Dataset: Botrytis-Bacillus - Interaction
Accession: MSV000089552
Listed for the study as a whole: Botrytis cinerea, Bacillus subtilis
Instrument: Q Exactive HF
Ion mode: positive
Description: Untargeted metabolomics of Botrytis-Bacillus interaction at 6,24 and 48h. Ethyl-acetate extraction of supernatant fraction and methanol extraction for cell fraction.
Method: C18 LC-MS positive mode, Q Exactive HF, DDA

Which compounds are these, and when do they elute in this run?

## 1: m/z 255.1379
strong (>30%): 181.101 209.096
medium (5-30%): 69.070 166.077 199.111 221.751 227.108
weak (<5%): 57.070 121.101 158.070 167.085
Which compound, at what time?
Ion formula C17H19O2+; adduct and structure open. Estimated probability 0.97. RT 5.72 min.
Peak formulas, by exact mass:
57.070: C4H9+
69.070: C5H9+
121.101: C9H13+
167.085: C13H11+ (C4H8O2 lost)
181.101: C14H13+ (C3H6O2 lost)
209.096: C15H13O+ (C2H6O lost)
227.108: C15H15O2+ (C2H4 lost)

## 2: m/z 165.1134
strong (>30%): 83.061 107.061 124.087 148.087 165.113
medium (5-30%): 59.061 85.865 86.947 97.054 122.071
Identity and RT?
Ion formula C8H13N4+; adduct and structure open. Estimated probability 1.00. RT 8.14 min.
Peak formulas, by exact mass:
59.061: C2H7N2+
83.061: C4H7N2+ (C4H6N2 lost)
107.061: C6H7N2+ (C2H6N2 lost)
122.071: C6H8N3+ (C2H5N lost)
124.087: C6H10N3+ (C2H3N lost)
148.087: C8H10N3+ (NH3 lost)
165.113: C8H13N4+ precursor

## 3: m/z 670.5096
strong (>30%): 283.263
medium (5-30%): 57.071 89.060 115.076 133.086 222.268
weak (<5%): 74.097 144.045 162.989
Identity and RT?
C34H72NO11+; most likely C34H68O11 as [M+NH4]+. No structure assigned. Likely class: Fatty Acyls. Estimated probability 0.97. RT 6.23 min.
Structure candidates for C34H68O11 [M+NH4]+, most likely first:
CCCCCCCCCCCCCCCC(=O)OCCOCCOCCOCCOCCOCCOCCOCCOCCO, p=0.51
other, p=0.49
Peak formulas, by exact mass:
57.071: C4H9+
89.060: C4H9O2+
115.076: C6H11O2+
133.086: C6H13O3+
283.263: C18H35O2+

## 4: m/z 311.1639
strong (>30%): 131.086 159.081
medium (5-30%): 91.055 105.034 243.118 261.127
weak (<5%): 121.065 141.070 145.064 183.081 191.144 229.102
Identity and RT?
Ion formula C20H23O3+; adduct and structure open. Estimated probability 0.95. RT 5.66 min.
Peak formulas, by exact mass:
91.055: C7H7+
105.034: C7H5O+
131.086: C10H11+
159.081: C11H11O+
243.118: C19H15+ (CH8O3 lost)
261.127: C19H17O+ (CH6O2 lost)

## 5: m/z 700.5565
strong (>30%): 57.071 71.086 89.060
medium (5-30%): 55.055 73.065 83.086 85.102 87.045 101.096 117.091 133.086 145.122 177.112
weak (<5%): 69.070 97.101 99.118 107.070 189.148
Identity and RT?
C36H78NO11+; most likely C36H74O11 as [M+NH4]+. No structure assigned. Likely class: Organooxygen compounds. Estimated probability 0.97. RT 6.29 min.
Structure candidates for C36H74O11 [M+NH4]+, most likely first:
CCCCCCCCCCCCCCCCOCCOCCOCCOCCOCCOCCOCCOCCOCCOCCO, p=0.51
other, p=0.49
Peak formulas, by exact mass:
55.055: C4H7+
57.071: C4H9+
71.086: C5H11+
73.065: C4H9O+
83.086: C6H11+
85.102: C6H13+
87.045: C4H7O2+
89.060: C4H9O2+
99.118: C7H15+
101.096: C6H13O+
117.091: C6H13O2+
133.086: C6H13O3+
145.122: C8H17O2+
177.112: C8H17O4+

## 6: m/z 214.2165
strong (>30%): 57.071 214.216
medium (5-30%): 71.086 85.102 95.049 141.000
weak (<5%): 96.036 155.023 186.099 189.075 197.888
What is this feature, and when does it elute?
Ion formula C13H28NO+; adduct and structure open. Estimated probability 1.00. RT 5.80 min.
Peak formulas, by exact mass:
57.071: C4H9+
71.086: C5H11+
85.102: C6H13+
214.216: C13H28NO+ precursor

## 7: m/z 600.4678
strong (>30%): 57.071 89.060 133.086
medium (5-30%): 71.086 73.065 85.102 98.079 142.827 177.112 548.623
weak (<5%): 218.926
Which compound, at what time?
Neutral formula C30H62O10 ([M+NH4]+); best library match Polidocanol, SMILES CCCCCCCCCCCCOCCOCCOCCOCCOCCOCCOCCOCCOCCO. Chain, branch and double-bond positions are not determined. (Organic oxygen compounds / Organooxygen compounds). RT 5.88 min.
Peak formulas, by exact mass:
57.071: C4H9+
71.086: C5H11+
73.065: C4H9O+
85.102: C6H13+
89.060: C4H9O2+
133.086: C6H13O3+
177.112: C8H17O4+

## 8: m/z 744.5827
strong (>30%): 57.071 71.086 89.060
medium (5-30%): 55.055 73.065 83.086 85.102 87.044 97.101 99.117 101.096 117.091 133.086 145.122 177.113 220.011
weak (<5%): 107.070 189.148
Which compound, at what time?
C38H82NO12+; most likely C38H78O12 as [M+NH4]+. No structure assigned. Likely class: Organooxygen compounds. Estimated probability 0.98. RT 6.28 min.
Structure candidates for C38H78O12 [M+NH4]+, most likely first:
CCCCCCCCCCCCOCCOCCOCCOCCOCCOCCOCCOCCOCCOCCOCCOCCCC, p=0.48
CCCCCCCCCCCCCCCCOCCOCCOCCOCCOCCOCCOCCOCCOCCOCCOCCO, p=0.14
other, p=0.38
Peak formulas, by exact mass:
55.055: C4H7+
57.071: C4H9+
71.086: C5H11+
73.065: C4H9O+
83.086: C6H11+
85.102: C6H13+
87.044: C4H7O2+
89.060: C4H9O2+
97.101: C7H13+
99.117: C7H15+
101.096: C6H13O+
107.070: C4H11O3+
117.091: C6H13O2+
133.086: C6H13O3+
145.122: C8H17O2+
177.113: C8H17O4+

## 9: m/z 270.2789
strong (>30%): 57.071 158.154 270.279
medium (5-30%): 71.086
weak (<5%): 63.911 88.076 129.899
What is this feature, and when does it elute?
C17H36NO+; most likely C17H35NO as [M+H]+. No structure assigned. Estimated probability 0.97. RT 6.16 min.
Structure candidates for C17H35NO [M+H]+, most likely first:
N,N-bis(2-ethylhexyl)formamide, CCCCC(CC)CN(C=O)CC(CC)CCCC, p=0.28
N,N-dioctylformamide, CCCCCCCCN(C=O)CCCCCCCC, p=0.06
N-octylnonanamide, CCCCCCCCNC(=O)CCCCCCCC, p=0.04
other, p=0.62
Peak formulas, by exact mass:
57.071: C4H9+
71.086: C5H11+
88.076: C4H10NO+
158.154: C9H20NO+
270.279: C17H36NO+ precursor

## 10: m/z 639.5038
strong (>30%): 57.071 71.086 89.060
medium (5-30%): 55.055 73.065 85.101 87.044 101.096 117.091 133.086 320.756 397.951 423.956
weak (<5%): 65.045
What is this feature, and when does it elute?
C34H71O10+; most likely C34H70O10 as [M+H]+. No structure assigned. Likely class: Organooxygen compounds. Estimated probability 0.92. RT 6.32 min.
Structure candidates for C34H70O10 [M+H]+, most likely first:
CCCCCCCCCCCCCCCCOCCOCCOCCOCCOCCOCCOCCOCCOCCO, p=0.53
other, p=0.47
Peak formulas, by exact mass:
55.055: C4H7+
57.071: C4H9+
71.086: C5H11+
73.065: C4H9O+
85.101: C6H13+
87.044: C4H7O2+
101.096: C6H13O+
117.091: C6H13O2+

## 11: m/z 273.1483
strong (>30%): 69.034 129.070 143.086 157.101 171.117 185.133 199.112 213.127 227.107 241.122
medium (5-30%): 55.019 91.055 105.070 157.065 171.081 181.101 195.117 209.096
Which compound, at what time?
Ion formula C17H21O3+; adduct and structure open. Estimated probability 0.99. RT 5.69 min.
Peak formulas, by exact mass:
55.019: C3H3O+
69.034: C4H5O+
91.055: C7H7+
105.070: C8H9+
129.070: C10H9+
143.086: C11H11+
157.065: C11H9O+
157.101: C12H13+
171.081: C12H11O+
171.117: C13H15+
181.101: C14H13+ (C3H8O3 lost)
185.133: C14H17+ (C3H4O3 lost)
195.117: C15H15+ (C2H6O3 lost)
199.112: C14H15O+ (C3H6O2 lost)
209.096: C15H13O+ (C2H8O2 lost)
213.127: C15H17O+ (C2H4O2 lost)
227.107: C15H15O2+ (C2H6O lost)
241.122: C16H17O2+ (CH4O lost)

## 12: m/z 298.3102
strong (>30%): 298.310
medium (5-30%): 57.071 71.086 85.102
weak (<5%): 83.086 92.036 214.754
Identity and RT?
Ion formula C19H40NO+; adduct and structure open. Estimated probability 1.00. RT 6.50 min.
Peak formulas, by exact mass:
57.071: C4H9+
71.086: C5H11+
83.086: C6H11+
85.102: C6H13+
298.310: C19H40NO+ precursor

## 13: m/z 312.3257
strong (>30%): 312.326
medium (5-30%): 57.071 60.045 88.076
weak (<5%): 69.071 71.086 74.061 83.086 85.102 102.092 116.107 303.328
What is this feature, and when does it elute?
C20H42NO+; most likely C20H41NO as [M+H]+. No structure assigned. Estimated probability 0.98. RT 6.52 min.
Structure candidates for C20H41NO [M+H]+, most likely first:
3,7,11,15-tetramethylhexadecanamide, CC(C)CCCC(C)CCCC(C)CCCC(C)CC(N)=O, p=0.18
other, p=0.82
Peak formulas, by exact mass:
57.071: C4H9+
60.045: C2H6NO+
69.071: C5H9+
71.086: C5H11+
74.061: C3H8NO+
83.086: C6H11+
85.102: C6H13+
88.076: C4H10NO+
102.092: C5H12NO+
116.107: C6H14NO+
312.326: C20H42NO+ precursor

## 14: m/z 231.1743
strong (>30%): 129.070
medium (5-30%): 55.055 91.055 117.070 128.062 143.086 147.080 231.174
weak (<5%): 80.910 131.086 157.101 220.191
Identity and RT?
Ion formula C16H23O+; adduct and structure open. Estimated probability 0.99. RT 6.08 min.
Peak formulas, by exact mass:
55.055: C4H7+
91.055: C7H7+
117.070: C9H9+
129.070: C10H9+
131.086: C10H11+
143.086: C11H11+ (C5H12O lost)
147.080: C10H11O+ (C6H12 lost)
157.101: C12H13+ (C4H10O lost)
231.174: C16H23O+ precursor

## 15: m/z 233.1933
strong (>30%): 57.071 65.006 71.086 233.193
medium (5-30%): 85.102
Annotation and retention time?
C13H29OS+; most likely C13H28OS as [M+H]+. No structure assigned. Estimated probability 0.98. RT 5.70 min.
Structure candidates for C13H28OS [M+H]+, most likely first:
1-methylsulfinyldodecane, CCCCCCCCCCCCS(C)=O, p=0.47
other, p=0.53
Peak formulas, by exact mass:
57.071: C4H9+
65.006: CH5OS+
71.086: C5H11+
85.102: C6H13+
233.193: C13H29OS+ precursor

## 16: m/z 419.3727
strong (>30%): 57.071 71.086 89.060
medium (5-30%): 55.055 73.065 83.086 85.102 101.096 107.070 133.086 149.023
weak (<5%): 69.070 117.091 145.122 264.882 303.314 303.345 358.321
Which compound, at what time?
C24H51O5+; most likely C24H50O5 as [M+H]+. No structure assigned. Likely class: Organooxygen compounds. Estimated probability 0.94. RT 6.43 min.
Structure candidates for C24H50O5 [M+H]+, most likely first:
2-[2-[2-(2-hexadecoxyethoxy)ethoxy]ethoxy]ethanol, CCCCCCCCCCCCCCCCOCCOCCOCCOCCO, p=0.49
other, p=0.51
Peak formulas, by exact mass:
55.055: C4H7+
57.071: C4H9+
71.086: C5H11+
73.065: C4H9O+
83.086: C6H11+
85.102: C6H13+
101.096: C6H13O+
107.070: C4H11O3+
145.122: C8H17O2+

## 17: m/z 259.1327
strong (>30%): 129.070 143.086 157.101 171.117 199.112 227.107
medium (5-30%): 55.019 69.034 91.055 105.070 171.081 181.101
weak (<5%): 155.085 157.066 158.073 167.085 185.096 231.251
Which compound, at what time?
Ion formula C16H19O3+; adduct and structure open. Estimated probability 1.00. RT 5.69 min.
Peak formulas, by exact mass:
55.019: C3H3O+
69.034: C4H5O+
91.055: C7H7+
105.070: C8H9+
129.070: C10H9+
143.086: C11H11+
157.101: C12H13+
167.085: C13H11+ (C3H8O3 lost)
171.081: C12H11O+ (C4H8O2 lost)
171.117: C13H15+ (C3H4O3 lost)
181.101: C14H13+ (C2H6O3 lost)
185.096: C13H13O+ (C3H6O2 lost)
199.112: C14H15O+ (C2H4O2 lost)
227.107: C15H15O2+ (CH4O lost)

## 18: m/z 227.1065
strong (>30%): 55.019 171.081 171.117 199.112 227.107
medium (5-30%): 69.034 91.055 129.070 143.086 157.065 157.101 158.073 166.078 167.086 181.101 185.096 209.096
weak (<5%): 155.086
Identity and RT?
Ion formula C15H15O2+; adduct and structure open. Estimated probability 1.00. RT 5.69 min.
Peak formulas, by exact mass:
55.019: C3H3O+
69.034: C4H5O+
91.055: C7H7+
129.070: C10H9+ (C5H6O2 lost)
143.086: C11H11+ (C4H4O2 lost)
155.086: C12H11+ (C3H4O2 lost)
157.065: C11H9O+ (C4H6O lost)
157.101: C12H13+ (C3H2O2 lost)
158.073: C11H10O+•
167.086: C13H11+ (C2H4O2 lost)
171.081: C12H11O+ (C3H4O lost)
171.117: C13H15+ (C2O2 lost)
181.101: C14H13+ (CH2O2 lost)
185.096: C13H13O+ (C2H2O lost)
199.112: C14H15O+ (CO lost)
209.096: C15H13O+ (H2O lost)
227.107: C15H15O2+ precursor

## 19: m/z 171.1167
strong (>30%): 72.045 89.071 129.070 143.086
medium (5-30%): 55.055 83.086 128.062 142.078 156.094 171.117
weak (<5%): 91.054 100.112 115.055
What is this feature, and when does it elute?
Ion formula C13H15+; adduct and structure open. Estimated probability 0.99. RT 5.69 min.
Peak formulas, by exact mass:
55.055: C4H7+
83.086: C6H11+ (C7H4 lost)
91.054: C7H7+ (C6H8 lost)
128.062: C10H8+•
129.070: C10H9+ (C3H6 lost)
143.086: C11H11+ (C2H4 lost)
171.117: C13H15+ precursor

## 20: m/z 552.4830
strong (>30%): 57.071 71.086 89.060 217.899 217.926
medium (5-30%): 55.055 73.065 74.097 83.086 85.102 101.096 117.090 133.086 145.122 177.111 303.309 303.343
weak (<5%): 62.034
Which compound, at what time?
C30H66NO7+; most likely C30H62O7 as [M+NH4]+. No structure assigned. Likely class: Organooxygen compounds. Estimated probability 0.97. RT 6.58 min.
Structure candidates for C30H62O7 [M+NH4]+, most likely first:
CCCCCCCCCCCCCCCCCCOCCOCCOCCOCCOCCOCCO, p=0.15
CCCCCCCCCCCCCCOCCOCCOCCOCCOCCOCCOCCCC (in silico), p=0.15
other, p=0.70
Peak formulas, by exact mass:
55.055: C4H7+
57.071: C4H9+
71.086: C5H11+
73.065: C4H9O+
83.086: C6H11+
85.102: C6H13+
101.096: C6H13O+
117.090: C6H13O2+
145.122: C8H17O2+

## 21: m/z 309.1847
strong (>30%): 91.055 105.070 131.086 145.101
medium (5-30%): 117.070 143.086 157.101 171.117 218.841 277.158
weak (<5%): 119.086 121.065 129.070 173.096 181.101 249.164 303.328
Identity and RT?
Ion formula C21H25O2+; adduct and structure open. Estimated probability 1.00. RT 6.03 min.
Peak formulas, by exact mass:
91.055: C7H7+
105.070: C8H9+
117.070: C9H9+
131.086: C10H11+
143.086: C11H11+
145.101: C11H13+
157.101: C12H13+
171.117: C13H15+
173.096: C12H13O+
277.158: C20H21O+ (CH4O lost)
